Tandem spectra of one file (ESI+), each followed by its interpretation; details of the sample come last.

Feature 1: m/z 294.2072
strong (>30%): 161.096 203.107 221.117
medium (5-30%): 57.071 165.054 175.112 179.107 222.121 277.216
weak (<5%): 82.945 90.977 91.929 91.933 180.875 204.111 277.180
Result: Composition C17H28NO3+; not identified further. Confidence 1.00. RT 2.6 min.
Peak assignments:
- 57.071 C4H9+
- 161.096 C11H13O+ loss of C6H15NO2
- 165.054 C9H9O3+ loss of C8H19N
- 175.112 C12H15O+ loss of C5H13NO2
- 179.107 C11H15O2+ loss of C6H13NO
- 221.117 C13H17O3+ loss of C4H11N
- 277.180 C17H25O3+ loss of NH3

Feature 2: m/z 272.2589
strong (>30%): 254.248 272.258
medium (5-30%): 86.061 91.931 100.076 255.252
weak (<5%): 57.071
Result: Ion C16H34NO2+, likely [M+H]+ of C16H33NO2; structure open. Confidence 0.81. RT 2.7 min.
Peak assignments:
- 86.061 C4H8NO+ loss of C12H26O
- 100.076 C5H10NO+ loss of C11H24O
- 254.248 C16H32NO+ loss of H2O
- 272.258 C16H34NO2+ (precursor)
Structure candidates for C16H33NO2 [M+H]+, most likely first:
- CCCCCCCCCCCCN1CCOC(O)C1 (in silico) 11%
- none of these 89%

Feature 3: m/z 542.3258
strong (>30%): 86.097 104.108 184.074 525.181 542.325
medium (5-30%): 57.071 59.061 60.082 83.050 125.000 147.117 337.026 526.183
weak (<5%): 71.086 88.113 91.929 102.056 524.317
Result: Fragments are those of a lysophosphatidylcholine. Mass fits LPC 20:5, C28H48NO7P, as [M+H]+. RT 2.8 min.
Peak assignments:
- 57.071 C4H9+
- 60.082 C3H10N+
- 71.086 C5H11+
- 83.050 C5H7O+
- 86.097 C5H12N+
- 88.113 C5H14N+
- 104.108 C5H14NO+
- 125.000 C2H6O4P+
- 147.117 C11H15+
- 524.317 C28H47NO6P+ loss of H2O
- 542.325 C28H49NO7P+ (precursor)

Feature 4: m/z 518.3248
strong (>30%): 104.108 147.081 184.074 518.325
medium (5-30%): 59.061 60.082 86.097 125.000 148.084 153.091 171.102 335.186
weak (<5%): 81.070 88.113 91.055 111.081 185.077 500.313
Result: [M+H]+ of LPC 18:3, C26H48NO7P (rule-based lipid annotation). RT 2.8 min.
Peak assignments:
- 60.082 C3H10N+
- 86.097 C5H12N+
- 91.055 C7H7+
- 104.108 C5H14NO+
- 111.081 C7H11O+
- 125.000 C2H6O4P+
- 147.081 C10H11O+
- 153.091 C9H13O2+
- 171.102 C9H15O3+
- 518.325 C26H49NO7P+ (precursor)

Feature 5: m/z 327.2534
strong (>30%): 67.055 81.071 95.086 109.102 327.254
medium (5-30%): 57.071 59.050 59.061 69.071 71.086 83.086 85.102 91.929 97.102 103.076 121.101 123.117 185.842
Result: Composition C19H35O4+; not identified further. Confidence 1.00. RT 2.8 min.
Peak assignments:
- 57.071 C4H9+
- 59.050 C3H7O+
- 67.055 C5H7+
- 69.071 C5H9+
- 71.086 C5H11+
- 81.071 C6H9+
- 83.086 C6H11+
- 85.102 C6H13+
- 95.086 C7H11+
- 97.102 C7H13+
- 103.076 C5H11O2+
- 109.102 C8H13+
- 121.101 C9H13+
- 123.117 C9H15+
- 327.254 C19H35O4+ (precursor)

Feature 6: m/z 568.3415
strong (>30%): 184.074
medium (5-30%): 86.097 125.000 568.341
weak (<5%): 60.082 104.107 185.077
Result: LPC 22:6, C30H50NO7P, [M+H]+; lysophosphatidylcholine by its class-specific fragments. RT 2.8 min.
Peak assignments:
- 86.097 C5H12N+
- 125.000 C2H6O4P+
- 568.341 C30H51NO7P+ (precursor)

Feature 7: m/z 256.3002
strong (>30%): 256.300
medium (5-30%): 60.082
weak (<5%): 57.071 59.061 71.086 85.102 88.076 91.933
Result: Composition C17H38N+; not identified further. Class: Organonitrogen compounds. Confidence 1.00. RT 2.8 min.
Peak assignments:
- 57.071 C4H9+ loss of C13H29N
- 60.082 C3H10N+ loss of C14H28
- 71.086 C5H11+ loss of C12H27N
- 85.102 C6H13+ loss of C11H25N
- 256.300 C17H38N+ (precursor)

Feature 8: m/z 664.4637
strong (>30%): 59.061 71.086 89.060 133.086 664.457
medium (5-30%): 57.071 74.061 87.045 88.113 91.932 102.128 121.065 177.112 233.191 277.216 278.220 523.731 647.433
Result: Ion C34H66NO11+, likely [M+NH4]+ of C34H62O11; structure open. Confidence 0.97. RT 2.8 min.
Peak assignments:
- 57.071 C4H9+
- 71.086 C5H11+
- 87.045 C4H7O2+
- 89.060 C4H9O2+
- 121.065 C8H9O+
- 133.086 C6H13O3+
- 177.112 C8H17O4+
- 233.191 C16H25O+
- 277.216 C18H29O2+
- 647.433 C34H63O11+ loss of NH3
Structure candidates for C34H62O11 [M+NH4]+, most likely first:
- Oxtoxynol-10, CC(C)(C)CC(C)(C)c1ccc(OCCOCCOCCOCCOCCOCCOCCOCCOCCOCCO)cc1 47%
- CCCCCCCCc1ccc(OCCOCCOCCOCCOCCOCCOCCOCCOCCOCCO)cc1 12%
- CCCCCC(C)(C)c1ccc(OCCOCCOCCOCCOCCOCCOCCOCCOCCOCCO)cc1 4%
- none of these 37%

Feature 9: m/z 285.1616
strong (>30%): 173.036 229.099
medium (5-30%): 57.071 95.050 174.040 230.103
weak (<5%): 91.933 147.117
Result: Ion C15H26O3P+, likely [M+H]+ of C15H25O3P; structure open. Confidence 0.98. RT 2.9 min.
Peak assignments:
- 57.071 C4H9+
- 147.117 C11H15+ loss of C4H11O3P
- 173.036 C7H10O3P+ loss of C8H16
- 229.099 C11H18O3P+ loss of C4H8
Structure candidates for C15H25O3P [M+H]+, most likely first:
- (2,4-ditert-butylphenoxy)-methylphosphinic acid, CC(C)(C)c1ccc(OP(C)(=O)O)c(C(C)(C)C)c1 32%
- (2,4-ditert-butylphenyl) methyl hydrogen phosphite, COP(O)Oc1ccc(C(C)(C)C)cc1C(C)(C)C 18%
- none of these 50%

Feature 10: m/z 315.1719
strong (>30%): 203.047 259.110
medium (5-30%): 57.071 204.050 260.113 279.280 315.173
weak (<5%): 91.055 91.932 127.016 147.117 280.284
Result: Ion C16H28O4P+, likely [M+H]+ of C16H27O4P; structure open. Confidence 1.00. RT 2.9 min.
Peak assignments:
- 57.071 C4H9+
- 127.016 C2H8O4P+ loss of C14H20
- 203.047 C8H12O4P+ loss of C8H16
- 259.110 C12H20O4P+ loss of C4H8
- 315.173 C16H28O4P+ (precursor)
Structure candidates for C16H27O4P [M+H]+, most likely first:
- COP(=O)(OC)Oc1ccc(C(C)(C)C)cc1C(C)(C)C (in silico) 19%
- none of these 81%

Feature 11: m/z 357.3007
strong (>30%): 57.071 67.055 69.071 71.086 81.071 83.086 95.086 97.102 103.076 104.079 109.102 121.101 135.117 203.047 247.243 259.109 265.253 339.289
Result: [M+H]+ of MG 18:1, C21H40O4. Confidence 0.90. RT 2.9 min.
Peak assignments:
- 57.071 C4H9+
- 67.055 C5H7+
- 69.071 C5H9+
- 71.086 C5H11+
- 81.071 C6H9+
- 83.086 C6H11+
- 95.086 C7H11+
- 97.102 C7H13+
- 103.076 C5H11O2+
- 109.102 C8H13+
- 121.101 C9H13+
- 135.117 C10H15+
- 247.243 C18H31+ loss of C3H10O4
- 265.253 C18H33O+ loss of C3H8O3
- 339.289 C21H39O3+ loss of H2O

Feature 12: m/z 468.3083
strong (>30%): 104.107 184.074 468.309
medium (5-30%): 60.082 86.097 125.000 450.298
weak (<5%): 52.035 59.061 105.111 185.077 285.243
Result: Lipid: LPC 14:0 (C22H46NO7P, [M+H]+). RT 3.0 min.
Peak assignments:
- 60.082 C3H10N+
- 86.097 C5H12N+
- 104.107 C5H14NO+
- 125.000 C2H6O4P+
- 450.298 C22H45NO6P+ loss of H2O
- 468.309 C22H47NO7P+ (precursor)

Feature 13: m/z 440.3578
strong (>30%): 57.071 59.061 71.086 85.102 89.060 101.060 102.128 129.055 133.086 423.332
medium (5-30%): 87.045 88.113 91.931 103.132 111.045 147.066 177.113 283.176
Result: Composition C22H50NO7+; not identified further. Confidence 0.99. RT 3.0 min.
Peak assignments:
- 57.071 C4H9+
- 71.086 C5H11+
- 85.102 C6H13+
- 87.045 C4H7O2+
- 89.060 C4H9O2+
- 101.060 C5H9O2+
- 111.045 C6H7O2+
- 129.055 C6H9O3+
- 133.086 C6H13O3+
- 147.066 C6H11O4+
- 177.113 C8H17O4+
- 283.176 C12H27O7+ loss of C10H23N
- 423.332 C22H47O7+ loss of NH3

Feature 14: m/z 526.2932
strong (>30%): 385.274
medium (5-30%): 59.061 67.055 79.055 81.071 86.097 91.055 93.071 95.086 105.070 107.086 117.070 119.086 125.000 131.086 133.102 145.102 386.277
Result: Fragments are those of a lysophosphatidylethanolamine. Mass fits LPE 22:6, C27H44NO7P, as [M+H]+. Double-bond position and branching are not determined. RT 3.0 min.
Peak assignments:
- 67.055 C5H7+
- 79.055 C6H7+
- 81.071 C6H9+
- 91.055 C7H7+
- 93.071 C7H9+
- 95.086 C7H11+
- 105.070 C8H9+
- 107.086 C8H11+
- 117.070 C9H9+
- 119.086 C9H11+
- 131.086 C10H11+
- 133.102 C10H13+
- 145.102 C11H13+

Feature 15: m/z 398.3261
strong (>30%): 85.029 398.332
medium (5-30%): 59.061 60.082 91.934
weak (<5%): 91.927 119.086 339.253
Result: acylcarnitine; CAR 16:1; C23H43NO4; [M+H]+. RT 3.1 min.
Peak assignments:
- 60.082 C3H10N+
- 85.029 C4H5O2+
- 339.253 C20H35O4+ loss of C3H9N
- 398.332 C23H44NO4+ (precursor)

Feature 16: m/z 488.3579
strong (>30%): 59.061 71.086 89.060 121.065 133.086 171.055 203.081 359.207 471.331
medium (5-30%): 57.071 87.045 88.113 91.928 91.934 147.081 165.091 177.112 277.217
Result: Composition C26H50NO7+; not identified further. Class: Benzene and substituted derivatives. Confidence 1.00. RT 3.1 min.
Peak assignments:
- 57.071 C4H9+
- 71.086 C5H11+
- 87.045 C4H7O2+
- 121.065 C8H9O+
- 147.081 C10H11O+
- 165.091 C10H13O2+
- 359.207 C18H31O7+ loss of C8H19N
- 471.331 C26H47O7+ loss of NH3

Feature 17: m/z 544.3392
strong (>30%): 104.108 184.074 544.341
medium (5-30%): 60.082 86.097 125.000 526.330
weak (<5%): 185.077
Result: Fragments are those of a lysophosphatidylcholine. Mass fits LPC 20:4, C28H50NO7P, as [M+H]+. RT 3.2 min.
Peak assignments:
- 60.082 C3H10N+
- 86.097 C5H12N+
- 104.108 C5H14NO+
- 125.000 C2H6O4P+
- 526.330 C28H49NO6P+ loss of H2O
- 544.341 C28H51NO7P+ (precursor)

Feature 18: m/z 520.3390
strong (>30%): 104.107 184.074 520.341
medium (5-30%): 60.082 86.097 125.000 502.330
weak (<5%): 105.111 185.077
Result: Lipid: LPC 18:2 (C26H50NO7P, [M+H]+). RT 3.2 min.
Peak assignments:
- 60.082 C3H10N+
- 86.097 C5H12N+
- 104.107 C5H14NO+
- 125.000 C2H6O4P+
- 502.330 C26H49NO6P+ loss of H2O
- 520.341 C26H51NO7P+ (precursor)

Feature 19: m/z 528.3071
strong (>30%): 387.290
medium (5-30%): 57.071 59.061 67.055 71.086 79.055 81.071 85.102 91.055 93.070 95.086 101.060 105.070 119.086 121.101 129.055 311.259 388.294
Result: Fragments are those of a lysophosphatidylethanolamine. Mass fits LPE 22:5, C27H46NO7P, as [M+H]+. RT 3.2 min.
Peak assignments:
- 57.071 C4H9+
- 67.055 C5H7+
- 71.086 C5H11+
- 79.055 C6H7+
- 81.071 C6H9+
- 85.102 C6H13+
- 91.055 C7H7+
- 93.070 C7H9+
- 95.086 C7H11+
- 101.060 C5H9O2+
- 105.070 C8H9+
- 119.086 C9H11+
- 121.101 C9H13+
- 129.055 C6H9O3+
- 311.259 C19H35O3+
- 387.290 C25H39O3+ loss of C2H8NO4P

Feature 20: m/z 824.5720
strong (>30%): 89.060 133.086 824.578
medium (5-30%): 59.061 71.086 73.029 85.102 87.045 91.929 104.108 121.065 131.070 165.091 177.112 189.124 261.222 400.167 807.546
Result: Ion C42H82NO14+, likely [M+NH4]+ of C42H78O14; structure open. Confidence 0.91. RT 3.2 min.
Peak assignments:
- 71.086 C5H11+
- 73.029 C3H5O2+
- 85.102 C6H13+
- 87.045 C4H7O2+
- 89.060 C4H9O2+
- 121.065 C8H9O+
- 131.070 C6H11O3+
- 133.086 C6H13O3+
- 165.091 C10H13O2+
- 177.112 C8H17O4+
- 261.222 C18H29O+
- 807.546 C42H79O14+ loss of NH3
- 824.578 C42H82NO14+ (precursor)
Structure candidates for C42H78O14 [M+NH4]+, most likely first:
- CCCCCCCCCCc1ccc(OCCOCCOCCOCCOCCOCCOCCOCCOCCOCCOCCOCCOCCO)cc1 (in silico) 13%
- none of these 87%

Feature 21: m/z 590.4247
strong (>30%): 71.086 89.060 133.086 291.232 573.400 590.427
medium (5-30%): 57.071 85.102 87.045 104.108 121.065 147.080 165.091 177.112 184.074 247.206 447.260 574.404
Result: Composition C31H60NO9+; not identified further. Confidence 0.90. RT 3.3 min.
Peak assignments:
- 57.071 C4H9+
- 71.086 C5H11+
- 85.102 C6H13+
- 87.045 C4H7O2+
- 121.065 C8H9O+
- 147.080 C10H11O+
- 165.091 C10H13O2+
- 247.206 C17H27O+
- 291.232 C19H31O2+
- 447.260 C22H39O9+ loss of C9H21N
- 573.400 C31H57O9+ loss of NH3
- 590.427 C31H60NO9+ (precursor)

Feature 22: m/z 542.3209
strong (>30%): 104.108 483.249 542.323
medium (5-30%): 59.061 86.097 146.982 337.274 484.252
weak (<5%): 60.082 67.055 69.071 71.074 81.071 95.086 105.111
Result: Composition C26H50NNaO7P+; not identified further. Confidence 0.97. RT 3.3 min.
Peak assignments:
- 86.097 C5H12N+
- 104.108 C5H14NO+
- 146.982 C2H5NaO4P+
- 483.249 C23H41NaO7P+ loss of C3H9N
- 542.323 C26H50NNaO7P+ (precursor)

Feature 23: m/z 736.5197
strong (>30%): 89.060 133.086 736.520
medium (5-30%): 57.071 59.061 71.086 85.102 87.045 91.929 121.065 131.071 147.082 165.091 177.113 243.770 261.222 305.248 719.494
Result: Ion C38H74NO12+, likely [M+NH4]+ of C38H70O12; structure open. Confidence 0.93. RT 3.3 min.
Peak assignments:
- 57.071 C4H9+
- 71.086 C5H11+
- 85.102 C6H13+
- 87.045 C4H7O2+
- 89.060 C4H9O2+
- 121.065 C8H9O+
- 131.071 C6H11O3+
- 133.086 C6H13O3+
- 147.082 C10H11O+
- 165.091 C10H13O2+
- 177.113 C8H17O4+
- 261.222 C18H29O+
- 305.248 C20H33O2+
- 719.494 C38H71O12+ loss of NH3
- 736.520 C38H74NO12+ (precursor)
Structure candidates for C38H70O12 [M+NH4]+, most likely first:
- CCCCCCCCCCc1ccc(OCCOCCOCCOCCOCCOCCOCCOCCOCCOCCOCCO)cc1 (in silico) 16%
- none of these 84%

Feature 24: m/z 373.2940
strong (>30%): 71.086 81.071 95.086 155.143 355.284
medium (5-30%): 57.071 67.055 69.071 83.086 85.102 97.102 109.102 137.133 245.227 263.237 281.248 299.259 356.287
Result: [M+H]+ of MG 18:1;O, C21H40O5. Confidence 0.91. RT 3.3 min.
Peak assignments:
- 57.071 C4H9+
- 67.055 C5H7+
- 69.071 C5H9+
- 71.086 C5H11+
- 81.071 C6H9+
- 83.086 C6H11+
- 85.102 C6H13+
- 95.086 C7H11+
- 97.102 C7H13+
- 109.102 C8H13+
- 137.133 C10H17+
- 155.143 C10H19O+
- 245.227 C18H29+ loss of C3H12O5
- 263.237 C18H31O+ loss of C3H10O4
- 281.248 C18H33O2+ loss of C3H8O3
- 299.259 C18H35O3+ loss of C3H6O2
- 355.284 C21H39O4+ loss of H2O

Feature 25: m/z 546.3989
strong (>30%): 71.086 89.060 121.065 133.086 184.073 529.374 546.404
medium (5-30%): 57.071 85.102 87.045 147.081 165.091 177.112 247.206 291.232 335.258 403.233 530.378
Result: The ion is best explained as C29H56NO8+. RT 3.3 min.
Peak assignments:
- 57.071 C4H9+
- 71.086 C5H11+
- 85.102 C6H13+
- 87.045 C4H7O2+
- 121.065 C8H9O+
- 147.081 C10H11O+
- 165.091 C10H13O2+
- 247.206 C17H27O+
- 291.232 C19H31O2+
- 403.233 C20H35O8+ loss of C9H21N
- 529.374 C29H53O8+ loss of NH3
- 546.404 C29H56NO8+ (precursor)

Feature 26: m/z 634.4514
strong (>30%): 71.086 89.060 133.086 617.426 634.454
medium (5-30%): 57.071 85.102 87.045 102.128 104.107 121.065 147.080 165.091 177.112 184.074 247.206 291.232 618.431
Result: Composition C33H64NO10+; not identified further. Confidence 1.00. RT 3.3 min.
Peak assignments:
- 57.071 C4H9+
- 71.086 C5H11+
- 85.102 C6H13+
- 87.045 C4H7O2+
- 89.060 C4H9O2+
- 121.065 C8H9O+
- 133.086 C6H13O3+
- 147.080 C10H11O+
- 165.091 C10H13O2+
- 177.112 C8H17O4+
- 247.206 C17H27O+
- 291.232 C19H31O2+
- 617.426 C33H61O10+ loss of NH3
- 634.454 C33H64NO10+ (precursor)

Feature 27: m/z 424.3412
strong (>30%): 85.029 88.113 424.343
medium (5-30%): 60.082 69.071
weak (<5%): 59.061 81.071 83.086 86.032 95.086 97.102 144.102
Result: Composition C25H46NO4+; not identified further. Class: Fatty Acyls. Confidence 1.00. RT 3.4 min.
Peak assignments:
- 60.082 C3H10N+
- 69.071 C5H9+
- 85.029 C4H5O2+
- 88.113 C5H14N+
- 424.343 C25H46NO4+ (precursor)

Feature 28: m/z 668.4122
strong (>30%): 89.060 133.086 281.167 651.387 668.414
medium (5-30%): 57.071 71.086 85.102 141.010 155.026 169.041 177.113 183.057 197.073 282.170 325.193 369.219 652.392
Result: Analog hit: Nonoxynol-9 | CCCCCCCCCc1ccc(OCCOCCOCCOCCOCCOCCOCCOCCOCCO)cc1 | [M+NH4]+ | delta +33.9610 | +Cl -H. That gives C33H59ClO10 ([M+NH4]+). The scaffold is a hypothesis. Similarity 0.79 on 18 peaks. RT 3.5 min.
Peak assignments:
- 57.071 C4H9+
- 71.086 C5H11+
- 85.102 C6H13+
- 89.060 C4H9O2+
- 133.086 C6H13O3+
- 155.026 C8H8ClO+
- 169.041 C9H10ClO+
- 177.113 C8H17O4+
- 183.057 C10H12ClO+
- 197.073 C11H14ClO+
- 281.167 C17H26ClO+
- 325.193 C19H30ClO2+
- 651.387 C33H60ClO10+ loss of NH3
- 668.414 C33H63ClNO10+ (precursor)

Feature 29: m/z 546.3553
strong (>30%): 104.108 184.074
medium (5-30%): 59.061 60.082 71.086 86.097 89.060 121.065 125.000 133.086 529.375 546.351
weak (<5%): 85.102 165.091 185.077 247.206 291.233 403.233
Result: Lipid: LPC 20:3 (C28H52NO7P, [M+H]+). Double-bond position and branching are not determined. RT 3.5 min.
Peak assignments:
- 60.082 C3H10N+
- 71.086 C5H11+
- 86.097 C5H12N+
- 104.108 C5H14NO+
- 121.065 C8H9O+
- 125.000 C2H6O4P+
- 247.206 C17H27O+
- 291.233 C19H31O2+

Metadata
Organism: Homo sapiens
Mass spectrometer: Q-Exactive
Preparation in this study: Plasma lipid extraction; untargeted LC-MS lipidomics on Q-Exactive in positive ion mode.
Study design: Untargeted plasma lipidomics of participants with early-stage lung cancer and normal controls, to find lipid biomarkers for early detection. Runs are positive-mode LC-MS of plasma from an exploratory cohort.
Material: plasma
Clinical group: normal control
Method: positive mode LC-MS, Q-Exactive
Data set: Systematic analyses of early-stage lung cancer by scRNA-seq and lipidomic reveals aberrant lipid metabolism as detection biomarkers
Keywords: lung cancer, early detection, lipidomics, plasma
